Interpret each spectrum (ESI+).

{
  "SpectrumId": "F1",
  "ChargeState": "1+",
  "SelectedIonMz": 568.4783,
  "peaks": [[57.0706,32,"C4H9+"],[69.0706,5,"C5H9+"],[71.0861,32,"C5H11+"],[73.0654,6,"C4H9O+"],[74.0970,48],[83.0860,5,"C6H11+"],[85.1017,22,"C6H13+"],[87.0445,4,"C4H7O2+"],[89.0602,100],[97.1014,5,"C7H13+"],[130.0862,6],[133.0860,43],[177.1122,9]]
}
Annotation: Composition C30H66NO8+; not identified further. Confidence 1.00. Retention 681 s.

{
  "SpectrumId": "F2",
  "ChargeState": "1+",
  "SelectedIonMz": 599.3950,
  "peaks": [[57.0342,12,"C3H5O+"],[85.0290,19,"C4H5O2+"],[93.0704,12,"C7H9+"],[95.0860,17,"C7H11+"],[107.0859,38,"C8H11+"],[109.1015,20,"C8H13+"],[119.0858,12,"C9H11+"],[121.1015,18,"C9H13+"],[123.0807,24,"C8H11O+"],[125.0963,36,"C8H13O+"],[133.1013,16,"C10H13+"],[149.0962,100,"C10H13O+"],[161.0962,16,"C11H13O+"],[599.3943,22,"C36H55O7+ (precursor)"]]
}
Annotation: Composition C36H55O7+; not identified further. Confidence 0.98. Retention 690 s.

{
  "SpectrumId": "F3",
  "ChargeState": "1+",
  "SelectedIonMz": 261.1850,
  "peaks": [[55.0549,8,"C4H7+"],[57.0341,11,"C3H5O+"],[83.0497,13,"C5H7O+"],[107.0858,19,"C8H11+"],[109.1016,12,"C8H13+"],[121.1015,13,"C9H13+"],[123.0807,16,"C8H11O+"],[125.0964,91,"C8H13O+"],[137.0963,28,"C9H13O+"],[149.0962,100,"C10H13O+"],[161.1329,8,"C12H17+"],[177.1276,21,"C12H17O+"],[179.1432,51,"C12H19O+"],[261.1845,44,"C17H25O2+ (precursor)"]]
}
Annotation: Composition C17H25O2+; not identified further. Confidence 0.99. Retention 691 s.

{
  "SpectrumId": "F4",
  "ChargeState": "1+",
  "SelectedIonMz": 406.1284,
  "peaks": [[74.0971,13],[107.0494,6,"C7H7O+"],[324.0863,6,"C18H14NO5+"],[326.0660,18,"C17H12NO6+"],[336.1235,9,"C20H18NO4+"],[338.0664,5,"C18H12NO6+"],[352.0813,27,"C19H14NO6+"],[363.1111,9,"C21H17NO5+•"],[364.0794,19],[377.0888,9],[378.1350,64,"C22H20NO5+"],[388.1174,10,"C23H18NO5+"],[391.1045,17,"C22H17NO6+•"],[406.1283,100,"C23H20NO6+ (precursor)"]]
}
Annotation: Tentative composition C23H20NO6+. Confidence 0.81. Retention 699 s.

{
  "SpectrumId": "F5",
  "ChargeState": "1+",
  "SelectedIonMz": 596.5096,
  "peaks": [[57.0706,33,"C4H9+"],[69.0704,5,"C5H9+"],[71.0862,33,"C5H11+"],[73.0655,8,"C4H9O+"],[74.0970,32],[83.0858,5,"C6H11+"],[85.1017,23,"C6H13+"],[87.0446,6,"C4H7O2+"],[89.0602,100],[97.1015,7,"C7H13+"],[107.0703,6,"C4H11O3+"],[130.0866,7],[133.0861,46],[177.1115,9]]
}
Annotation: Composition C32H70NO8+; not identified further. Confidence 0.99. Retention 715 s.

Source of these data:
Instrument: Q Exactive HF
Study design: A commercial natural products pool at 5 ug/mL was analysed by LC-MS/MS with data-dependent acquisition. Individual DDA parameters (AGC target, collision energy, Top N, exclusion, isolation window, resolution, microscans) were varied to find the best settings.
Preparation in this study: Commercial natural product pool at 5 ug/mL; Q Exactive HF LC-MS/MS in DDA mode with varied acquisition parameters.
Material: commercial natural products pool
Dose: 5 ug/mL
Method: DDA, AGC target 5E5
Project: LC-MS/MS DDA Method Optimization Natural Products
